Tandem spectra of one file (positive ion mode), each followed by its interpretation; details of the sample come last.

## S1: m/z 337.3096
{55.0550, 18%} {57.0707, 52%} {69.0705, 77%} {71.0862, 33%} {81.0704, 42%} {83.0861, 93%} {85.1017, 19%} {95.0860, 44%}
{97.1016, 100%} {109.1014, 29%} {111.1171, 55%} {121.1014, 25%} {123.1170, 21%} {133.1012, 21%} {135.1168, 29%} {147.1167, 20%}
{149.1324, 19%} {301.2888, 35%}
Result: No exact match. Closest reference: FA 18:2 ([M+H]+ 281.2475), shifted by +56.0626 (+C4H8). Formula C22H40O2, [M+H]+. Suggests C4H8 more (longer chain). Treat the relationship as a lead only. Retention 41.6 min.

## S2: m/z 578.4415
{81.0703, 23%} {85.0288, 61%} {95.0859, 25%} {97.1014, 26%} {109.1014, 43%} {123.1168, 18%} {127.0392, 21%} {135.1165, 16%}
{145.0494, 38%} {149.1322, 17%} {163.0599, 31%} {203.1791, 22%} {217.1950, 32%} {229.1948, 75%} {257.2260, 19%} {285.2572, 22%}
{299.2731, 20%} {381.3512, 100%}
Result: Assigned ions: 381.3512 C28H45+, 229.1948 C17H25+, 217.1950 C16H25+, 145.0494 C6H9O4+, 109.1014 C8H13+, 85.0288 C4H5O2+. Composition C34H60NO6+; not identified further. Class: Steroids and steroid derivatives. (p = 1.00). Retention 41.8 min.

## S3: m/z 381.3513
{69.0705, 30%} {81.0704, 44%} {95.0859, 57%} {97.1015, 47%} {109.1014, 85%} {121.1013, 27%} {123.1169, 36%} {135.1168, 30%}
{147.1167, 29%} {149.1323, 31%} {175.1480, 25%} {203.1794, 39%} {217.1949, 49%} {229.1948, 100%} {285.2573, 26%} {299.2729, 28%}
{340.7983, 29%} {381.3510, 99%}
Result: Fragments: 229.1948 C17H25+, 217.1949 C16H25+, 109.1014 C8H13+, 97.1015 C7H13+, 95.0859 C7H11+, 81.0704 C6H9+. Composition C28H45+; not identified further. Class: Steroids and steroid derivatives. (p = 0.98). Retention 41.8 min.

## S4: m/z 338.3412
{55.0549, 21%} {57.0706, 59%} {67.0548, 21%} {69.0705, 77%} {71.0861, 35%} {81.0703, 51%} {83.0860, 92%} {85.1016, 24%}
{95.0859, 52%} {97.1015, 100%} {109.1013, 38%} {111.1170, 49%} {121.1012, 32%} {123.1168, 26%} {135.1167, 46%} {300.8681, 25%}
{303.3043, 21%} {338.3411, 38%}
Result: Main product ions: 97.1015 C7H13+, 83.0860 C6H11+, 69.0705 C5H9+. C22H43NO, seen as [M+H]+: FA 22:1 amide. Compound class: fatty acid amide. Retention 41.8 min.

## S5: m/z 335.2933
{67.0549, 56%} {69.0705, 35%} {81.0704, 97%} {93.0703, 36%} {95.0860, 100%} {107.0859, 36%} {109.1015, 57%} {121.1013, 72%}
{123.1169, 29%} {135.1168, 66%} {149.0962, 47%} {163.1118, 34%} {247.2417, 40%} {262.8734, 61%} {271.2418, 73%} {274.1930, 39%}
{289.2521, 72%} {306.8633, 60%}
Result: Assigned ions: 95.0860 C7H11+, 81.0704 C6H9+. Ion formula probably C22H39O2+. (p = 0.88). Retention 41.9 min.

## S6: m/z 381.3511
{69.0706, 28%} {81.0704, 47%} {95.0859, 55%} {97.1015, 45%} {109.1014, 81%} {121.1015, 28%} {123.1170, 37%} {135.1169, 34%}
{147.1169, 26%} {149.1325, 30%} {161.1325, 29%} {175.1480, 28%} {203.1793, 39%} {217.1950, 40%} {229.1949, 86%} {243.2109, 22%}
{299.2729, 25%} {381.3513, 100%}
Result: Fragments: 229.1949 C17H25+, 109.1014 C8H13+, 95.0859 C7H11+, 81.0704 C6H9+. Composition C28H45+; not identified further. Class: Steroids and steroid derivatives. (p = 0.98). Retention 41.9 min.

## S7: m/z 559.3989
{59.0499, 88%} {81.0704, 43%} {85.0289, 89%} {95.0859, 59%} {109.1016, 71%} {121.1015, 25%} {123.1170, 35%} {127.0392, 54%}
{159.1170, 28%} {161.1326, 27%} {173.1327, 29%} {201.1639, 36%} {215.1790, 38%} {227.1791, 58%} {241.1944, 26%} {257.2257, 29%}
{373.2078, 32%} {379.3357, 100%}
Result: Peaks explained: 379.3357 C28H43+, 85.0289 C4H5O2+, 59.0499 C3H7O+. Composition C34H55O6+; not identified further. Class: Steroids and steroid derivatives. (p = 0.93). Retention 41.9 min.

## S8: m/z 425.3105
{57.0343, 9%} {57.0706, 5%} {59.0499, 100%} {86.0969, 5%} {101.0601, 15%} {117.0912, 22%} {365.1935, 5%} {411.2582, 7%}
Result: Main product ions: 117.0912 C6H13O2+, 59.0499 C3H7O+, 57.0343 C3H5O+. C21H44O8, [M+H]+: PPG (7) or an isomer (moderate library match). CC(O)COC(C)COC(C)COC(C)COC(C)COC(C)COC(C)CO. (Organooxygen compounds). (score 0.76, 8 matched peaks). Retention 41.9 min.

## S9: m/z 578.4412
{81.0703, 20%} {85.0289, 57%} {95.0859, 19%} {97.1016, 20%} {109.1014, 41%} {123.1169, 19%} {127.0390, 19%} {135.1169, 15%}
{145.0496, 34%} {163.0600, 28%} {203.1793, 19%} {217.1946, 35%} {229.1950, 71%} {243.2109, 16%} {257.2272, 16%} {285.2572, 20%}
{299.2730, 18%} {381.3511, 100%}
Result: Fragment formulas: 381.3511 C28H45+, 229.1950 C17H25+, 163.0600 C6H11O5+, 145.0496 C6H9O4+, 109.1014 C8H13+, 85.0289 C4H5O2+. Ion C34H60NO6+, likely [M+NH4]+ of C34H56O6; structure open. Class: Steroids and steroid derivatives. (p = 0.99). Retention 42.0 min.

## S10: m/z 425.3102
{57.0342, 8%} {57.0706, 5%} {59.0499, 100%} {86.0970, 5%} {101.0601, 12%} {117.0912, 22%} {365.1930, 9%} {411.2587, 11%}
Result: Main product ions: 117.0912 C6H13O2+, 59.0499 C3H7O+, 57.0342 C3H5O+. [M+H]+ of C21H44O8. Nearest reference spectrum PPG (7), CC(O)COC(C)COC(C)COC(C)COC(C)COC(C)COC(C)CO; the fit is partial, so an isomer is as likely. (Organic oxygen compounds > Organooxygen compounds). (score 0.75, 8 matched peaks). Retention 42.0 min.

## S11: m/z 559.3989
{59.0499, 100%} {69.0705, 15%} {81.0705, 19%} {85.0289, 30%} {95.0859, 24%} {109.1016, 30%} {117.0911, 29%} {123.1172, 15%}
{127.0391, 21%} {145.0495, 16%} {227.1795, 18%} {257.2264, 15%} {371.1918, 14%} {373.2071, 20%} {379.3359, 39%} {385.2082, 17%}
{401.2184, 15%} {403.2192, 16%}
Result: Fragment formulas: 379.3359 C28H43+, 117.0911 C6H13O2+, 109.1016 C8H13+, 95.0859 C7H11+, 85.0289 C4H5O2+, 59.0499 C3H7O+. Composition C34H55O6+; not identified further. Class: Steroids and steroid derivatives. (p = 0.93). Retention 42.0 min.

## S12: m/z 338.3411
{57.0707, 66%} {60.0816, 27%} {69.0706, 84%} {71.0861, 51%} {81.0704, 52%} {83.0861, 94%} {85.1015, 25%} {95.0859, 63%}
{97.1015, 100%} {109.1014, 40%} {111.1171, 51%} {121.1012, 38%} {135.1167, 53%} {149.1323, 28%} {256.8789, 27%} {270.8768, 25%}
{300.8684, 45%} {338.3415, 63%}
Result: [M+H]+ of C22H43NO. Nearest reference: FA 22:1 amide; the fit is partial. Belongs to fatty acid amide. Retention 42.0 min.

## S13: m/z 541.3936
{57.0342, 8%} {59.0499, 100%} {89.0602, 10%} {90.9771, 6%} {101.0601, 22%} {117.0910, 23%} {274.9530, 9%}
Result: Fragments: 117.0910 C6H13O2+, 59.0499 C3H7O+, 57.0342 C3H5O+. [M+H]+ of C27H56O10. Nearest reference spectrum PPG (9), CC(O)COC(C)COC(C)COC(C)COC(C)COC(C)COC(C)COC(C)COC(C)CO; the fit is partial, so an isomer is as likely. Compound class: Organooxygen compounds. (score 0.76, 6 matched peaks). Retention 42.0 min.

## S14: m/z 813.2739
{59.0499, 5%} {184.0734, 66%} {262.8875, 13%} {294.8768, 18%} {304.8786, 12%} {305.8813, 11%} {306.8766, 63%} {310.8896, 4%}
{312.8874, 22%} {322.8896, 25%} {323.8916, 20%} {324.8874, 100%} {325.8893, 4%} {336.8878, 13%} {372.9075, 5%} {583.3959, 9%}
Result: Unknown. Retention 42.0 min.

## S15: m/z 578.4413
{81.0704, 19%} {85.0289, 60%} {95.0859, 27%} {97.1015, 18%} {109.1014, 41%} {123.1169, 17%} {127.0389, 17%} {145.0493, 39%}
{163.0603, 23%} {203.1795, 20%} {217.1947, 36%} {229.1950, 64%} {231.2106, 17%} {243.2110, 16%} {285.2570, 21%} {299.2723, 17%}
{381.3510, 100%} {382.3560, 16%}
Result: Ion C34H60NO6+, likely [M+NH4]+ of C34H56O6; structure open. Class: Steroids and steroid derivatives. (p = 0.99). Retention 42.1 min.

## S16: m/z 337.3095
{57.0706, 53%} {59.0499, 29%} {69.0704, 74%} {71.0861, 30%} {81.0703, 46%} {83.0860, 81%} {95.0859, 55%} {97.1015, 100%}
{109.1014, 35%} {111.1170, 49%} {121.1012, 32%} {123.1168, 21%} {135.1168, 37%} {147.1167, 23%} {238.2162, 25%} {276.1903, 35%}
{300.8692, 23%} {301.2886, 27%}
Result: Fragment formulas: 111.1170 C8H15+, 97.1015 C7H13+, 95.0859 C7H11+, 83.0860 C6H11+, 69.0704 C5H9+, 57.0706 C4H9+. Ion C22H41O2+, likely [M+H]+ of C22H40O2; structure open. (p = 0.96). Retention 42.1 min.

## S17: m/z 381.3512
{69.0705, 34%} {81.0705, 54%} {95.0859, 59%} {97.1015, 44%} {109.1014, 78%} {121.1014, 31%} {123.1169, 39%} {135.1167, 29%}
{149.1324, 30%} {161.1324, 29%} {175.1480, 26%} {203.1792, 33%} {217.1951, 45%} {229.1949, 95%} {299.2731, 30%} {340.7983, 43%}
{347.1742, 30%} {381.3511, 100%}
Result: Main product ions: 229.1949 C17H25+, 217.1951 C16H25+, 109.1014 C8H13+, 97.1015 C7H13+, 95.0859 C7H11+, 81.0705 C6H9+. Composition C28H45+; not identified further. Class: Steroids and steroid derivatives. (p = 0.98). Retention 42.1 min.

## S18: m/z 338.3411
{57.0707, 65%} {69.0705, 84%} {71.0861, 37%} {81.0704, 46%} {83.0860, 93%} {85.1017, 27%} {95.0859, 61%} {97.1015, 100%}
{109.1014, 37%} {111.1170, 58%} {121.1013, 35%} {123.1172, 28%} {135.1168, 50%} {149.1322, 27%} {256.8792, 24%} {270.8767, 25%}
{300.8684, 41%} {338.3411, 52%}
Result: Main product ions: 97.1015 C7H13+, 83.0860 C6H11+, 69.0705 C5H9+. Level 3: C22H43NO | [M+H]+ | FA 22:1 amide or isomer. (fatty acid amide). Retention 42.1 min.

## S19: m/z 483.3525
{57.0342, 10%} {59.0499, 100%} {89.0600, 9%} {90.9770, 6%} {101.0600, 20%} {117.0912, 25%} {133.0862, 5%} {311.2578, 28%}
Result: Level 3: C24H50O9 | [M+H]+ | PPG (8) or isomer | O(CC(C)O)C(C)COC(C)COC(C)COC(C)COC(C)COC(C)COC(C)CO. Class: Organic oxygen compounds / Organooxygen compounds. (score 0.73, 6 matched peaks). Retention 42.1 min.

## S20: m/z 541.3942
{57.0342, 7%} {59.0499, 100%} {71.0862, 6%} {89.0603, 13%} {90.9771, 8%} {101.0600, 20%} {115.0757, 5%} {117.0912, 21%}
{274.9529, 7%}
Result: Tentative: PPG (9) (C27H56O10, [M+H]+), CC(O)COC(C)COC(C)COC(C)COC(C)COC(C)COC(C)COC(C)COC(C)CO, or a close isomer. Class: Organic oxygen compounds > Organooxygen compounds. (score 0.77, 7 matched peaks). Retention 42.1 min.

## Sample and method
Sample origin: Bathymodiolus azoricus
MS platform: Q Exactive
Preparation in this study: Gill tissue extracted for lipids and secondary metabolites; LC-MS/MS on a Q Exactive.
Material: gill tissue
Title: Bathymodiolus comp
Repository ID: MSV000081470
